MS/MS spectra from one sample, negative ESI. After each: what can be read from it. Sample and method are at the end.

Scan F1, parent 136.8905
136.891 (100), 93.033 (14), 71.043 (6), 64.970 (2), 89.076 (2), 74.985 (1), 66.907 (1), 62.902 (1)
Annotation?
Unknown. RT 0.5 min. CE 21.5.

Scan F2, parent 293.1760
236.105 (100, C13H16O4-•), 293.176 (57, C17H25O4- (precursor)), 221.154 (56, C14H21O2- (loss of C3H4O2)), 200.859 (24), 71.012 (10), 127.931 (7), 220.145 (7)
Identity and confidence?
C17H25O4-; most likely C17H26O4 as [M-H]-. No structure assigned. RT 0.7 min. CE 21.5.
Ranked candidates for C17H26O4 [M-H]-: CC(C)(C)C1=CC(O)(CCC(=O)O)C=C(C(C)(C)C)C1=O, p=36%; CCOC(=O)C1=CC(O)(C(C)(C)C)C(=O)C(C(C)(C)C)=C1, p=4%; (3,5-ditert-butyl-4-hydroxyphenyl) 3-hydroxypropanoate, CC(C)(C)c1cc(OC(=O)CCO)cc(C(C)(C)C)c1O, p=4%; not listed, p=56%

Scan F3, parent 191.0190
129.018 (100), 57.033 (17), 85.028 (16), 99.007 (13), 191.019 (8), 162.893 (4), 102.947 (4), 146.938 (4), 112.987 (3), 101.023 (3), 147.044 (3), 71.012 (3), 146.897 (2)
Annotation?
No annotation. RT 1.0 min. CE 21.5.

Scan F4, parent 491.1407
293.088 (100, C11H17O9- (loss of C9H10O5)), 89.023 (61), 149.044 (36), 125.023 (28), 71.012 (28), 131.034 (22), 151.039 (22), 59.012 (19), 191.055 (18, C7H11O6-), 101.023 (14), 233.067 (9, C9H13O7-), 102.955 (9), 113.023 (9), 92.927 (7), 413.108 (6), 112.984 (6), 119.034 (4), 137.023 (4)
Annotation?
[M+HCOO]- of Gaultherin (C19H26O12); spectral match. COC(=O)c1ccccc1OC1OC(COC2OCC(O)C(O)C2O)C(O)C(O)C1O Stereochemistry is not determined. RT 1.0 min. CE 21.5.

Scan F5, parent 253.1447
209.154 (100, C13H21O2- (loss of CO2)), 253.144 (98, C14H21O4- (precursor)), 185.081 (36, C9H13O4- (loss of C5H8)), 223.133 (32, C13H19O3- (loss of CH2O)), 207.139 (20, C13H19O2- (loss of CH2O2)), 197.154 (16, C12H21O2- (loss of C2O2)), 209.120 (15), 70.027 (13), 99.080 (13), 235.134 (12, C14H19O3- (loss of H2O)), 181.123 (10, C11H17O2- (loss of C3H4O2)), 191.143 (8), 179.143 (5, C12H19O- (loss of C2H2O3)), 71.049 (5), 217.125 (5), 166.062 (4), 143.070 (4), 99.044 (4)
What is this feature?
Ion formula C14H21O4-; adduct and structure open. RT 1.0 min. CE 21.5.

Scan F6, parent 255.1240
255.124 (100, C13H19O5- (precursor)), 211.133 (50, C12H19O3- (loss of CO2)), 183.138 (23, C11H19O2- (loss of C2O3)), 101.059 (14), 171.102 (13, C9H15O3- (loss of C4H4O2)), 181.123 (10, C11H17O2- (loss of C2H2O3)), 153.055 (9, C8H9O3- (loss of C5H10O2)), 237.150 (8), 102.956 (8), 170.058 (8, C8H10O4-•), 181.087 (7, C10H13O3- (loss of C3H6O2)), 211.166 (7), 193.123 (6, C12H17O2- (loss of CH2O3)), 155.107 (6, C9H15O2- (loss of C4H4O3)), 187.097 (5, C9H15O4- (loss of C4H4O)), 187.133 (5), 167.143 (5, C11H19O- (loss of C2O4)), 225.113 (5, C12H17O4- (loss of CH2O))
Identity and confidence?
Ion formula C13H19O5-; adduct and structure open. RT 1.0 min. CE 21.5.

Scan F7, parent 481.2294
435.224 (100, C20H35O10- (loss of CH2O2)), 149.044 (17), 303.181 (14, C15H27O6- (loss of C6H10O6)), 89.023 (11), 131.034 (8), 101.023 (7), 71.012 (6), 112.984 (4), 191.056 (3), 113.023 (2), 481.228 (2, C21H37O12- (precursor)), 59.012 (2)
Identity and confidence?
Ion formula C21H37O12-; adduct and structure open. RT 1.0 min. CE 21.5.

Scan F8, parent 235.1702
220.146 (100, C14H20O2-•), 235.170 (44, C15H23O2- (precursor)), 178.099 (6), 191.107 (4, C12H15O2- (loss of C3H8)), 70.977 (3)
Which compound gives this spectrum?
C15H23O2-; most likely C15H24O2 as [M-H]-. No structure assigned. RT 1.0 min. CE 21.5.
Ranked candidates for C15H24O2 [M-H]-: 2,6-di-tert-butyl-4-methoxyphenol, COc1cc(C(C)(C)C)c(O)c(C(C)(C)C)c1, p=22%; 2,3-dibutyl-4-methoxyphenol, CCCCc1c(O)ccc(OC)c1CCCC, p=12%; 2,5-dibutyl-4-methoxyphenol, CCCCc1cc(OC)c(CCCC)cc1O, p=9%; 2,5-Di-tert-butyl-4-methoxyphenol, COc1cc(C(C)(C)C)c(O)cc1C(C)(C)C, p=9%; not listed, p=48%

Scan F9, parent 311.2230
311.223 (100, C18H31O4- (precursor)), 293.212 (14, C18H29O3- (loss of H2O)), 171.102 (7, C9H15O3- (loss of C9H16O)), 267.197 (4, C16H27O3- (loss of C2H4O)), 139.112 (4, C9H15O- (loss of C9H16O3)), 68.957 (4), 211.134 (2, C12H19O3- (loss of C6H12O)), 223.207 (2, C15H27O- (loss of C3H4O3)), 68.961 (2), 207.138 (1, C13H19O2- (loss of C5H12O2)), 193.123 (1, C12H17O2- (loss of C6H14O2)), 275.201 (1, C18H27O2- (loss of 2 H2O)), 185.117 (1, C10H17O3- (loss of C8H14O)), 99.007 (1), 293.182 (1), 249.186 (1)
Identity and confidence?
Ion formula C18H31O4-; adduct and structure open. RT 1.2 min. CE 21.5.

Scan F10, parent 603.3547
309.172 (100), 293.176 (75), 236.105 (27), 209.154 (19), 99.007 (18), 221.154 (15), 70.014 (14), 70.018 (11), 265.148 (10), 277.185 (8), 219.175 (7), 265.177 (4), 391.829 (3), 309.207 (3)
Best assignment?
Unknown. RT 1.2 min. CE 21.5.

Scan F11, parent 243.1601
243.160 (100, C13H23O4- (precursor)), 199.170 (10, C12H23O2- (loss of CO2)), 225.149 (10, C13H21O3- (loss of H2O)), 116.927 (5), 99.925 (3), 181.159 (3, C12H21O- (loss of CH2O3)), 199.850 (2), 129.055 (2), 59.012 (2), 174.956 (2), 199.042 (1), 181.006 (1), 65.004 (1, C4HO- (loss of C9H22O3)), 69.952 (1)
Annotation?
C13H23O4-; most likely C13H24O4 as [M-H]-. No structure assigned. Class: Fatty Acyls. RT 1.2 min. CE 21.5.
Ranked candidates for C13H24O4 [M-H]-: 3,3,7,7-tetramethylnonanedioic acid, CC(C)(CCCC(C)(C)CC(=O)O)CC(=O)O, p=9%; Brassylic acid, O=C(O)CCCCCCCCCCCC(=O)O, p=4%; 4,4,6,6-tetramethylnonanedioic acid, CC(C)(CCC(=O)O)CC(C)(C)CCC(=O)O, p=3%; not listed, p=84%

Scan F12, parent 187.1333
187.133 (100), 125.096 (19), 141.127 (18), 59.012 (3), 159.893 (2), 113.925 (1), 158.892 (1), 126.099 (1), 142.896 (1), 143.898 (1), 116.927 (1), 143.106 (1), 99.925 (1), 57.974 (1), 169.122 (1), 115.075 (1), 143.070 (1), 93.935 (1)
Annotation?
Unknown. RT 1.3 min. CE 21.5.

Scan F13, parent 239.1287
195.138 (100, C12H19O2- (loss of CO2)), 239.129 (24, C13H19O4- (precursor)), 154.062 (15), 101.059 (5), 167.143 (2), 223.028 (2), 182.058 (2)
Annotation?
C13H19O4-; most likely C13H20O4 as [M-H]-. No structure assigned. RT 1.3 min. CE 21.5.
Ranked candidates for C13H20O4 [M-H]-: CC(C)CC(=O)C1=C(O)C(CC(C)C)OC1=O, p=7%; CC(C)(C)C(=O)C1(O)OC(=O)C=C1C(C)(C)C (in silico), p=7%; not listed, p=86%

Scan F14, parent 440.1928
334.166 (100, C18H24NO5- (loss of C3H6O4)), 394.187 (21, C20H28NO7- (loss of CH2O2)), 294.172 (3)
Annotation?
Ion formula C21H30NO9-; adduct and structure open. RT 1.7 min. CE 21.5.

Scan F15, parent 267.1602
267.160 (100, C15H23O4- (precursor)), 221.154 (80, C14H21O2- (loss of CH2O2)), 223.169 (51, C14H23O2- (loss of CO2)), 210.090 (10, C11H14O4-•), 57.043 (7)
What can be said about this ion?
Ion formula C15H23O4-; adduct and structure open. RT 1.8 min. CE 21.5.

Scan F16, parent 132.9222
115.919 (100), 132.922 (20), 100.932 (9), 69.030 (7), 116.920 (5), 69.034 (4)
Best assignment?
No annotation. RT 2.2 min. CE 21.5.

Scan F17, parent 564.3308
504.310 (100, C25H47NO7P- (loss of C2H4O2)), 279.233 (74, C18H31O2-), 56.036 (6), 242.079 (2)
Annotation?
[M+HCOO]- of LPC 18:2, C26H50NO7P (rule-based lipid annotation). RT 2.2 min. CE 21.5.

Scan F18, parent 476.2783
279.233 (100, C18H31O2- (loss of C5H12NO5P)), 476.278 (38, C23H43NO7P- (precursor)), 196.037 (3), 214.048 (3), 52.921 (2)
Best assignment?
C23H43NO7P-; most likely C23H44NO7P as [M-H]-. No structure assigned. Class: Glycerophospholipids. RT 2.3 min. CE 21.5.

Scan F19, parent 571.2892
571.289 (100, C25H48O12P- (precursor)), 152.995 (5), 391.226 (5, C19H36O6P- (loss of C6H12O6)), 255.233 (4, C16H31O2-), 241.012 (4, C6H10O8P-), 315.048 (3, C9H16O10P-), 71.079 (2), 71.083 (1), 359.413 (1)
Annotation?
[M-H]- of LPI 16:0, C25H49O12P (rule-based lipid annotation). RT 2.4 min. CE 21.5.

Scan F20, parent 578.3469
518.324 (100, C26H49NO7P- (loss of C2H4O2)), 293.249 (58, C19H33O2-), 359.754 (5), 173.806 (4), 294.102 (4), 103.093 (4), 296.866 (4), 123.954 (4), 63.065 (4)
Which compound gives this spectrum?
Level 3: LPC 19:2 | C27H52NO7P | [M+HCOO]-. RT 2.6 min. CE 21.5.

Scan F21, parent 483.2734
483.272 (100, C22H44O9P- (precursor)), 255.233 (36, C16H31O2-), 152.994 (4), 227.031 (3), 333.717 (2), 245.043 (1)
What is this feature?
Level 3: LPG 16:0 | C22H45O9P | [M-H]-. The spectrum gives chain length, not branching or attachment site. RT 2.7 min. CE 21.5.

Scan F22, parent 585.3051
585.304 (100, C26H50O12P- (precursor)), 65.035 (6), 152.994 (5), 315.047 (4), 241.012 (3, C6H10O8P-), 405.239 (2), 269.248 (2, C17H33O2-), 153.123 (1), 115.019 (1)
What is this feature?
Level 3: LPI 17:0 | C26H51O12P | [M-H]-. The spectrum gives chain length, not branching or attachment site. RT 2.9 min. CE 21.5.

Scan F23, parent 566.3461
506.325 (100, C25H49NO7P- (loss of C2H4O2)), 281.249 (68, C18H33O2-), 69.026 (34), 69.021 (20), 242.079 (2), 314.857 (2), 170.909 (2), 238.792 (2), 220.930 (2)
What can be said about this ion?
LPC 18:1, C26H52NO7P, [M+HCOO]-; lysophosphatidylcholine by its class-specific fragments. RT 3.0 min. CE 21.5.

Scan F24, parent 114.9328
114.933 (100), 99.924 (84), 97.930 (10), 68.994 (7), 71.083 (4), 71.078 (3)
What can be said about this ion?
Unknown. RT 3.1 min. CE 21.5.

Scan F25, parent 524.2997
524.300 (100, C24H47NO9P- (precursor)), 255.233 (72, C16H31O2-), 478.258 (10, C22H41NO8P- (loss of C2H6O)), 268.059 (6, C8H15NO7P-), 255.206 (3), 333.848 (2), 152.995 (2), 121.092 (2)
Identity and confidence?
Ion formula C24H47NO9P-; adduct and structure open. Class: Glycerophospholipids. RT 3.1 min. CE 21.5.

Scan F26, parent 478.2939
281.249 (100, C18H33O2- (loss of C5H12NO5P)), 478.294 (91, C23H45NO7P- (precursor)), 196.038 (8, C5H11NO5P-), 94.088 (3), 113.847 (3), 83.008 (3)
Which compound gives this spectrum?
[M-H]- of LPE 18:1, C23H46NO7P (rule-based lipid annotation). RT 3.4 min. CE 21.5.

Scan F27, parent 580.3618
520.341 (100, C26H51NO7P- (loss of C2H4O2)), 295.265 (78, C19H35O2-), 295.231 (6), 70.876 (6), 161.901 (5), 80.973 (5), 82.052 (5)
Annotation?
lysophosphatidylcholine; LPC 19:1; C27H54NO7P; [M+HCOO]-. RT 3.4 min. CE 21.5.

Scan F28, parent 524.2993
524.299 (100, C24H47NO9P- (precursor)), 255.233 (67, C16H31O2-), 478.258 (7, C22H41NO8P- (loss of C2H6O)), 70.066 (6, C4H8N-), 268.059 (5, C8H15NO7P-), 152.995 (2), 255.261 (1)
What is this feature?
Ion formula C24H47NO9P-; adduct and structure open. RT 3.5 min. CE 21.5.

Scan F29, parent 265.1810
219.175 (100, C15H23O- (loss of CH2O2))
What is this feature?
Ion formula C16H25O3-; adduct and structure open. RT 3.6 min. CE 21.5.

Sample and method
Sample origin: Solanum lycopersicum
Acquired on: Thermo Q Exactive Plus Orbitrap
Treatment: control (no waterlogging)
Strain: Moneymaker
Method: C30 reversed phase, negative mode
Extract: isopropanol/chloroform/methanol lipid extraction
Material: roots
Run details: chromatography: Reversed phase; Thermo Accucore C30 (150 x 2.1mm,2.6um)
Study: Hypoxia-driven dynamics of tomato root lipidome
